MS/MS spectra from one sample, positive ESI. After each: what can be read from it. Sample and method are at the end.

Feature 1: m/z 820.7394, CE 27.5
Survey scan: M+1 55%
strong (>30%): 57.070 [C4H9+] 71.086 [C5H11+] 81.070 [C6H9+] 83.086 [C6H11+] 95.086 [C7H11+] 109.102 [C8H13+] 521.458 [C33H61O4+] 523.474 [C33H63O4+] 547.474 [C35H63O4+] 575.506 [C37H67O4+]
Call: Lipid: TG 48:2 (C51H94O6, [M+NH4]+). Retention time: 20.5 min.

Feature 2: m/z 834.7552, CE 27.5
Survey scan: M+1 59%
strong (>30%): 81.070 [C6H9+] 83.086 [C6H11+] 95.086 [C7H11+] 97.102 [C7H13+] 109.102 [C8H13+] 535.474 [C34H63O4+] 549.490 [C35H65O4+] 561.488 [C36H65O4+] 563.506 [C36H67O4+] 575.505 [C37H67O4+]
Call: Level 3: TG 49:2 | C52H96O6 | [M+NH4]+. Only the total of carbons and double bonds is known. Retention time: 20.5 min.

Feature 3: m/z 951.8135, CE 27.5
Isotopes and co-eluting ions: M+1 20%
strong (>30%): 67.055 [C5H7+] 69.070 [C5H9+] 81.070 [C6H9+] 83.086 [C6H11+] 93.070 [C7H9+] 95.086 [C7H11+] 107.086 [C8H11+] 109.102 [C8H13+] 121.102 [C9H13+] 135.117 [C10H15+]
Call: Composition C60H107N2O6+; not identified further. This ion alone may not settle the call. Confidence 0.95. Retention time: 20.5 min.

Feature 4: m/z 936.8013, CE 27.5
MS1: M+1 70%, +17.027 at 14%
strong (>30%): 67.055 [C5H7+] 69.070 [C5H9+] 81.070 [C6H9+] 95.086 [C7H11+] 109.102 [C8H13+] 121.102 [C9H13+] 133.102 [C10H13+] 135.117 [C10H15+] 589.519 [C38H69O4+] 615.535 [C40H71O4+]
Call: Composition C60H106NO6+; not identified further. Likely class: Glycerolipids. Confidence 1.00. Retention time: 20.5 min.

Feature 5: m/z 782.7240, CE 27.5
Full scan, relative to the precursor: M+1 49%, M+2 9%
strong (>30%): 57.070 [C4H9+] 71.086 [C5H11+] 85.102 [C6H13+] 95.086 [C7H11+] 109.102 [C8H13+] 495.443 [C31H59O4+] 509.459 [C32H61O4+] 523.474 [C33H63O4+] 537.490 [C34H65O4+] 565.522 [C36H69O4+]
Call: Lipid: TG 45:0 (C48H92O6, [M+NH4]+). Retention time: 20.5 min.

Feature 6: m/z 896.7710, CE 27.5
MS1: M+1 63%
strong (>30%): 67.055 [C5H7+] 71.086 [C5H11+] 81.070 [C6H9+] 83.086 [C6H11+] 85.102 [C6H13+] 95.086 [C7H11+] 109.102 [C8H13+] 313.274 [C19H37O3+] 551.506 [C35H67O4+] 623.505 [C41H67O4+]
Call: Level 3: TG 54:6 | C57H98O6 | [M+NH4]+. Retention time: 20.5 min.

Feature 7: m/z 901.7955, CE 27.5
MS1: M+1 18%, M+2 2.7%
strong (>30%): 67.055 [C5H7+] 81.070 [C6H9+] 83.086 [C6H11+] 95.086 [C7H11+] 109.102 [C8H13+] 121.102 [C9H13+] 601.514 [C34H69N2O6+] 602.520 [C38H68NO4+] 603.529 604.533 [C38H70NO4+]
Call: Composition C56H105N2O6+; not identified further. This ion alone may not settle the call. Confidence 0.98. Retention time: 20.5 min.

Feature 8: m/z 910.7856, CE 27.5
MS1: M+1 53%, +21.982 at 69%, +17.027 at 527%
strong (>30%): 67.055 [C5H7+] 71.086 [C5H11+] 81.070 [C6H9+] 83.086 [C6H11+] 95.086 [C7H11+] 109.102 [C8H13+] 121.102 [C9H13+] 264.270 [C18H34N+] 563.504 [C36H67O4+] 589.524
Call: Composition C58H104NO6+; not identified further. Likely class: Glycerolipids. Confidence 1.00. Retention time: 20.6 min.

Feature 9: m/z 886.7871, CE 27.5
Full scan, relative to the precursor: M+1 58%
strong (>30%): 67.055 [C5H7+] 81.070 [C6H9+] 95.086 [C7H11+] 109.102 [C8H13+] 121.102 [C9H13+] 587.505 [C38H67O4+] 589.521 [C38H69O4+] 601.521 [C39H69O4+]
medium (5-30%): 83.086 [C6H11+] 97.102 [C7H13+]
Call: Lipid: TG 53:4 (C56H100O6, [M+NH4]+). Retention time: 20.6 min.

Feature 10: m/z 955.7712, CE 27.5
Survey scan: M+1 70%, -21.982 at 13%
strong (>30%): 955.775 [precursor]
medium (5-30%): 95.086 [C7H11+] 601.522 623.504 651.539 673.518 675.534
weak (<5%): 81.070 [C6H9+] 121.102 [C9H13+] 653.554
Call: Ion C61H104NaO6+, likely [M+Na]+ of C61H104O6; structure open. Likely class: Glycerolipids. Confidence 0.90. Retention time: 20.6 min.

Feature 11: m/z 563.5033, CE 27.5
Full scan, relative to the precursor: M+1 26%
strong (>30%): 57.070 [C4H9+] 67.055 [C5H7+] 69.070 [C5H9+] 71.086 [C5H11+] 81.070 [C6H9+] 83.086 [C6H11+] 85.101 [C6H13+] 95.086 [C7H11+] 109.102 [C8H13+] 563.504 [precursor]
Call: Ion C36H67O4+, likely [M+H-H2O]+ of C36H68O5; structure open. Confidence 0.96. Retention time: 20.6 min.

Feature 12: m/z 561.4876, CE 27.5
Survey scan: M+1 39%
strong (>30%): 57.070 [C4H9+] 67.055 [C5H7+] 71.086 [C5H11+] 81.070 [C6H9+] 83.086 [C6H11+] 85.102 [C6H13+] 95.086 [C7H11+] 109.102 [C8H13+] 561.491 [precursor]
medium (5-30%): 123.118 [C9H15+]
Call: Composition C36H65O4+; not identified further. Confidence 1.00. Retention time: 20.6 min.
Chance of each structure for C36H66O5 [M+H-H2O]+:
CCCCCCC(O)CC=CCCCCCCCC(=O)OC(=O)CCCCCCCC=CCC(O)CCCCCC: 0.04
CCCCCC=CCC(CCCCCCCCC(=O)O)OC(CC=CCCCCC)CCCCCCCCC(=O)O: 0.04
CCCCCCC(CC=CCCCCCCCC(=O)O)OC(CC=CCCCCCCCC(=O)O)CCCCCC: 0.04
CCCCCCC(O)CC=CCCCCCCCC(=O)OC(CC=CCCCCCCCC(=O)O)CCCCCC: 0.03
not listed: 0.85

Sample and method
MS platform: Thermo Q Exactive Orbitrap
Run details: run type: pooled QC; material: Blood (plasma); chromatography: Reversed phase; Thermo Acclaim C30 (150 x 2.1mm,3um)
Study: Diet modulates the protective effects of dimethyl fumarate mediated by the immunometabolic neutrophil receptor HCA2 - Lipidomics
